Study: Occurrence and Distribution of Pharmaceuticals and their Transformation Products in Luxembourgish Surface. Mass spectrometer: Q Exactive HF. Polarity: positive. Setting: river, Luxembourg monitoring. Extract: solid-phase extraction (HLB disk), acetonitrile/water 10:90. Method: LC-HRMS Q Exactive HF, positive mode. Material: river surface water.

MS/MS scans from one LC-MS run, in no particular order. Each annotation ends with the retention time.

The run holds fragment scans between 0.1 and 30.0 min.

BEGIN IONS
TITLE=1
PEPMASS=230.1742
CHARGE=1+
81.0699 5 C6H9+ loss of C6H15NO3
149.1319 18 C11H17+ loss of CH7NO3
166.1588 17 C11H20N+ loss of CH2O2 + H2O
167.1429 9 C11H19O+ loss of CH5NO2
174.0542 6
184.1202 5
184.1693 11 C11H22NO+ loss of CH2O2
212.0703 54
212.1641 100 C12H22NO2+ loss of H2O
213.1478 6 C12H21O3+ loss of NH3
END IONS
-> Ion C12H24NO3+, likely [M+H]+ of C12H23NO3; structure open. Eluted at 16.2 min.

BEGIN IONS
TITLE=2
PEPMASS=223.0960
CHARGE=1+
107.0854 21 C8H11+ loss of C4H4O4
121.1011 17 C9H13+ loss of C3H2O4
149.0232 100 C8H5O3+ loss of C4H10O
149.1325 19
163.1116 32
163.1482 17
177.1273 32
205.1221 35
205.1586 33
223.0961 26 C12H15O4+ precursor
END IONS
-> The ion is C12H15O4+. Eluted at 16.5 min.

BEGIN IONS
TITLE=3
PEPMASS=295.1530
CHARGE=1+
137.0596 27 C8H9O2+ loss of C8H14O3
167.0701 13 C9H11O3+ loss of C7H12O2
193.0859 18 C11H13O3+ loss of C5H10O2
231.1377 10 C15H19O2+ loss of CH2O2 + H2O
235.1325 21 C14H19O3+ loss of C2H4O2
249.1481 11 C15H21O3+ loss of CH2O2
263.1269 34 C15H19O4+ loss of CH4O
277.1423 11 C16H21O4+ loss of H2O
277.1769 9
295.1531 100 C16H23O5+ precursor
END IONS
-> The ion is C16H23O5+. Eluted at 16.5 min.

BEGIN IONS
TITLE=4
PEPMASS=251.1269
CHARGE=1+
59.0493 57 C3H7O+ loss of C11H12O3
98.9841 27
163.1115 27 C11H15O+ loss of C3H4O3
167.1067 24 C10H15O2+ loss of C4H4O2
187.1116 32 C13H15O+ loss of CH2O2 + H2O
191.1065 41 C12H15O2+ loss of C2H4O2
205.1221 73 C13H17O2+ loss of CH2O2
233.1170 57 C14H17O3+ loss of H2O
233.1530 28
251.1267 100 C14H19O4+ precursor
END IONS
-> Ion C14H19O4+, likely [M+H]+ of C14H18O4; structure open. Eluted at 14.3 min.

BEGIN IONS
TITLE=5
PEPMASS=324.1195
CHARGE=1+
242.0607 22
262.0667 100 C14H10F2NO2+ loss of C3H7F
282.0728 22 C14H11F3NO2+ loss of C3H6
304.1133 9 C17H16F2NO2+ loss of HF
324.1192 2 C17H17F3NO2+ precursor
END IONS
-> [M+H]+, C17H16F3NO2, c1(C(=O)Nc2cccc(OC(C)C)c2)ccccc1C(F)(F)F, Flutolanil [level 2]. Eluted at 17.5 min.

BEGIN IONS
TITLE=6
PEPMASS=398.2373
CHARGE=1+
59.0493 58 C3H7O+
103.0753 19 C5H11O2+
117.0545 51 C5H9O3+
117.0911 6 C6H13O2+
131.0702 100 C6H11O3+
317.1736 4
335.1836 3
345.1685 3
363.1792 5
398.2426 8 C17H36NO9+ precursor
END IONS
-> Ion C17H36NO9+, likely [M+NH4]+ of C17H32O9; structure open. Eluted at 15.4 min.

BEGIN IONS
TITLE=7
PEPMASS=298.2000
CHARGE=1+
86.0964 61 C5H12N+
97.1011 100 C7H13+
123.1166 31 C9H15+ loss of C7H13NO4
130.0862 60 C6H12NO2+ loss of C10H16O2
132.1018 28 C6H14NO2+ loss of C10H14O2
156.1019 62 C8H14NO2+ loss of C8H14O2
234.1849 44 C15H24NO+ loss of CH2O2 + H2O
240.0270 47
252.1953 50 C15H26NO2+ loss of CH2O2
298.2014 80 C16H28NO4+ precursor
END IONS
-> Best ion formula, uncertain: C16H28NO4+. Class: Carboxylic acids and derivatives. Eluted at 17.2 min.

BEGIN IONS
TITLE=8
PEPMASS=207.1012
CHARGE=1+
119.0854 15 C9H11+ loss of C3H4O3
147.0804 18 C10H11O+ loss of C2H4O2
147.1167 24
149.0960 15 C10H13O+ loss of C2H2O2
161.0959 32 C11H13O+ loss of CH2O2
161.1323 15
165.0546 30 C9H9O3+ loss of C3H6
189.0909 37 C12H13O2+ loss of H2O
189.1273 23
207.1016 100 C12H15O3+ precursor
END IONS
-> The ion is C12H15O3+. Eluted at 13.9 min.

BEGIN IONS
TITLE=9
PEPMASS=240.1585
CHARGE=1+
86.0600 48 C4H8NO+ loss of C9H14O2
95.0855 4
109.1012 6 C8H13+ loss of C5H9NO3
112.0755 7 C6H10NO+ loss of C7H12O2
128.0705 5 C6H10NO2+ loss of C7H12O
137.0960 100 C9H13O+ loss of C4H9NO2
139.1116 27 C9H15O+ loss of C4H7NO2
222.1484 33 C13H20NO2+ loss of H2O
240.1588 29 C13H22NO3+ precursor
END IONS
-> The ion is C13H22NO3+. Eluted at 16.1 min.

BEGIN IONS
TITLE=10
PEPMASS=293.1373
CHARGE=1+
123.0438 15 C7H7O2+ loss of C9H14O3
154.0986 15
187.1118 13 C13H15O+ loss of C3H6O4
205.1217 15 C13H17O2+ loss of C3H4O3
229.1221 22 C15H17O2+ loss of CH2O2 + H2O
233.1167 18 C14H17O3+ loss of C2H4O2
247.1321 25 C15H19O3+ loss of CH2O2
275.1267 32 C16H19O4+ loss of H2O
275.1631 17
293.1367 100 C16H21O5+ precursor
END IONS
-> The ion is C16H21O5+. Eluted at 14.6 min.

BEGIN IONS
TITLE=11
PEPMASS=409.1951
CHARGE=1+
129.0520 11 C4H10NaO3+
146.9816 22 C2H5NaO4P+
185.1144 3
191.0078 10 C4H9NaO5P+
203.0441 6 C6H13NaO4P+
209.0183 20 C4H11NaO6P+
221.0548 3 C6H15NaO5P+ loss of C10H20O3
309.1066 66 C10H23NaO7P+ loss of C6H12O
321.1432 4 C12H27NaO6P+ loss of C4H8O2
409.1954 100 C16H35NaO8P+ precursor
END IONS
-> Level 3: related to the [M+Na]+ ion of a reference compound, CCCCOCCOP(=O)(OCCOCCCC)OCCOCCC(C)O, with -C2H4 (-28.0313 Da). That gives C16H35O8P ([M+Na]+). The formula is firmer than the structure. Eluted at 17.3 min.

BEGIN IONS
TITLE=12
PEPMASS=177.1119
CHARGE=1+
57.0700 7 C4H9+ loss of C4H8O4
59.0493 5 C3H7O+ loss of C5H10O3
75.0440 11 C3H7O2+ loss of C5H10O2
103.0389 100 C4H7O3+ loss of C4H10O
121.0495 8 C4H9O4+ loss of C4H8
131.0854 3
149.0232 2
149.0961 3
159.0803 3
159.1168 3
END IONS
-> Ion C8H17O4+, likely [M+H]+ of C8H16O4; structure open. Eluted at 14.4 min.
Chance of each structure for C8H16O4 [M+H]+: (2-butoxyethoxy)acetic acid, CCCCOCCOCC(=O)O, p=0.19; 2-butoxyethyl 2-hydroxyacetate, CCCCOCCOC(=O)CO, p=0.03; other, p=0.78

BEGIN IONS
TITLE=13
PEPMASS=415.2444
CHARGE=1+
55.0544 65 C4H7+
57.0700 81 C4H9+
73.0648 99 C4H9O+
83.0855 45 C6H11+
101.0960 100 C6H13O+
124.9997 60 C2H6O4P+
143.0103 67 C2H8O5P+
199.0729 56 C6H16O5P+
243.0989 33 C8H20O6P+ loss of C10H20O2
415.2424 73 C18H40O8P+ precursor
END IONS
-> Level 3: C18H39O8P | [M+H]+ | CCCCOCCOP(=O)(OCCOCCCC)OCCOCCC(C)O or isomer. Eluted at 17.7 min.

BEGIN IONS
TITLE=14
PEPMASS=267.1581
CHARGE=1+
189.1269 21 C13H17O+ loss of C2H6O3
193.0855 18 C11H13O3+ loss of C4H10O
203.1429 35 C14H19O+ loss of CH2O2 + H2O
207.1378 25 C13H19O2+ loss of C2H4O2
221.1170 22 C13H17O3+ loss of C2H6O
221.1531 39 C14H21O2+ loss of CH2O2
231.1376 19 C15H19O2+ loss of 2 H2O
249.1117 18
249.1480 55 C15H21O3+ loss of H2O
267.1570 100 C15H23O4+ precursor
END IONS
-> Level 3: related to the [M+H]+ ion of parthenolide, C=C1C(=O)OC2C1CCC(C)=CCCC1(C)OC21, with +H2O (+18.0106 Da). That gives C15H23O4+. The formula is firmer than the structure. Eluted at 15.6 min.

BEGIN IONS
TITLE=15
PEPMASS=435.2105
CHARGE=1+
146.9817 33 C2H5NaO4P+
155.0678 33 C6H12NaO3+
164.9922 5 C2H7NaO5P+
217.0235 7 C6H11NaO5P+
218.0455 8
235.0339 21 C6H13NaO6P+
240.0273 21
265.0803 5
335.1224 64 C12H25NaO7P+ loss of C6H12O
435.2111 100 C18H37NaO8P+ precursor
END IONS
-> Level 3: related to the [M+Na]+ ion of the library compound, CCCCOCCOP(=O)(OCCOCCCC)OCCOCCC(C)O, with -H2 (-2.0157 Da). Formula C18H37O8P, [M+Na]+. Likely change: two fewer hydrogens (one more ring or double bond). The link is tentative. Eluted at 17.7 min.

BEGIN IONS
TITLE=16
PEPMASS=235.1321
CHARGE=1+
147.1167 11 C11H15+ loss of C3H4O3
151.0753 11 C9H11O2+ loss of C5H8O
161.0960 13 C11H13O+ loss of C3H6O2
161.1322 11 C12H17+ loss of C2H2O3
175.1116 21 C12H15O+ loss of C2H4O2
189.0909 16
189.1271 35 C13H17O+ loss of CH2O2
217.0857 13
217.1220 31 C14H17O2+ loss of H2O
235.1323 100 C14H19O3+ precursor
END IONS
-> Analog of Terrecyclic Acid (C=C1C(=O)CC2C3CCC(C(=O)O)C12CC3(C)C); mass difference -14.0157, -CH2. Formula C14H18O3, [M+H]+. The link is tentative. Eluted at 14.0 min.

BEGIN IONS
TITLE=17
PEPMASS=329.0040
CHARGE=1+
98.9841 100 C2H4KO2+
116.9947 2
174.9919 10
176.9888 4 C6H6KN2S+ loss of C4H8O4S
311.1628 3
311.1990 2
END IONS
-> Ion C10H14KN2O4S2+, likely [M+K]+ of C10H14N2O4S2; structure open. Class: Benzene and substituted derivatives. Eluted at 17.3 min.

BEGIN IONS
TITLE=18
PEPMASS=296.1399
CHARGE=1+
73.0647 9 C4H9O+
131.0854 100 C10H11+ loss of C6H12ClNO2
220.1693 5 C14H22NO+ loss of C2HClO
250.0988 34 C14H17ClNO+ loss of C2H6O
296.1408 13 C16H23ClNO2+ precursor
END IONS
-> Level 2: Pethoxamid | C16H22ClNO2 | [M+H]+ | C(C)(C)=C(c1ccccc1)N(CCOCC)C(=O)CCl. (Benzenoids / Benzene and substituted derivatives). Eluted at 18.0 min.
